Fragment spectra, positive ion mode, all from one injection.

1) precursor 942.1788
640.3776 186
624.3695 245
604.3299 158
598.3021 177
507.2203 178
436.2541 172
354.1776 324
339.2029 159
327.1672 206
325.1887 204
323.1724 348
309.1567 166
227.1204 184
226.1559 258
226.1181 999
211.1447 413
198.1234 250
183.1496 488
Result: No confident match or formula. Observed at 5.1 min.

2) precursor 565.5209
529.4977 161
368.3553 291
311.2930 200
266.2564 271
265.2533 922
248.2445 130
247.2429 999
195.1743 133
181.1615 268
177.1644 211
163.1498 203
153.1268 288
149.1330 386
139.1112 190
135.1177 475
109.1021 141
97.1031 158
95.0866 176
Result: The ion is C36H69O4+. Observed at 8.6 min.
Peak formulas, by exact mass: 529.4977 C36H65O2+ (loss of 2 H2O); 265.2533 C18H33O+; 247.2429 C18H31+; 195.1743 C13H23O+; 177.1644 C13H21+; 153.1268 C10H17O+; 149.1330 C11H17+; 139.1112 C9H15O+; 135.1177 C10H15+; 109.1021 C8H13+; 95.0866 C7H11+

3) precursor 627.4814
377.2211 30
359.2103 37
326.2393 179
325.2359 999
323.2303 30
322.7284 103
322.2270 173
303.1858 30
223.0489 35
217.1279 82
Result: The ion is C34H68NaO8+. Observed at 7.2 min.

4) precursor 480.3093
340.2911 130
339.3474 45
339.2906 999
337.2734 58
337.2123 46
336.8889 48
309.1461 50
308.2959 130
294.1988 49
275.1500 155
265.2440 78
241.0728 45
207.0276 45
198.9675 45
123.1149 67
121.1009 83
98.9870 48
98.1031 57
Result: [M+H]+ of LPE 18:1, C23H46NO7P (rule-based lipid annotation). Observed at 6.6 min.
Peak formulas, by exact mass: 339.2906 C21H39O3+ (loss of C2H8NO4P); 337.2734 C21H37O3+ (loss of C2H10NO4P); 337.2123 C16H34O5P+ (loss of C7H13NO2); 309.1461 C13H26O6P+ (loss of C10H21NO); 308.2959 C20H38NO+ (loss of C3H9O6P); 121.1009 C9H13+

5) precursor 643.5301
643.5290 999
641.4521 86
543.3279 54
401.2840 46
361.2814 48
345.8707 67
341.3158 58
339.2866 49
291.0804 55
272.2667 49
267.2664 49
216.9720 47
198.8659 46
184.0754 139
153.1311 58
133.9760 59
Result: Not annotated. Observed at 8.5 min.

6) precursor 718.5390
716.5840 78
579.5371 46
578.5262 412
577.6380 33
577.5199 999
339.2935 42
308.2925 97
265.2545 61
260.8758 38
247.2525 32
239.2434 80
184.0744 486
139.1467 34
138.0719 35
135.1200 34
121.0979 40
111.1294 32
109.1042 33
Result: The ion is C39H77NO8P+. Observed at 8.7 min.
Peak formulas, by exact mass: 579.5371 C37H71O4+ (loss of C2H6NO4P); 577.5199 C37H69O4+ (loss of C2H8NO4P); 265.2545 C18H33O+; 184.0744 C5H15NO4P+

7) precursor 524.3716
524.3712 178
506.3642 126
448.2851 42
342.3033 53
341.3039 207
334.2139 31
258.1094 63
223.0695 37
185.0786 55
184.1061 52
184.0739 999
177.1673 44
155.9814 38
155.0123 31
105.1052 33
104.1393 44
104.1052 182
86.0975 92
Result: [M+H]+ of C26H54NO7P. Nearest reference: LPC 18:0; the fit is partial. Observed at 7.2 min.
Peak formulas, by exact mass: 524.3712 C26H55NO7P+ precursor; 506.3642 C26H53NO6P+ (loss of H2O); 341.3039 C21H41O3+ (loss of C5H14NO4P); 258.1094 C8H21NO6P+; 184.0739 C5H15NO4P+; 86.0975 C5H12N+

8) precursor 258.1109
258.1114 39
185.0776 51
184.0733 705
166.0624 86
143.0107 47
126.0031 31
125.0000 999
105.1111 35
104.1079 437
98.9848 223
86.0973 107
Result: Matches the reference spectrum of Glycero-3-phosphocholine. Formula C8H20NO6P, ion [M+H]+, structure C[N+](C)(C)CCOP(=O)([O-])OCC(O)CO. Observed at 0.3 min.
Peak formulas, by exact mass: 258.1114 C8H21NO6P+ precursor; 184.0733 C5H15NO4P+ phosphocholine head group; 166.0624 C5H13NO3P+ (loss of C3H8O3); 125.0000 C2H6O4P+ (loss of C6H15NO2); 104.1079 C5H14NO+ choline; 98.9848 H4O4P+ (loss of C8H17NO2); 86.0973 C5H12N+ (loss of C3H9O6P)

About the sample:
Organism or sample type: Homo sapiens
MS platform: maXis
Study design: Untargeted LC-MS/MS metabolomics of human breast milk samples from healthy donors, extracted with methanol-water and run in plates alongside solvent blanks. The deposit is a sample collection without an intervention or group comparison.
Extract: methanol-water (4:1)
Clinical group: healthy
Method: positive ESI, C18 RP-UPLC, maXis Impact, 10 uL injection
Material: breast milk
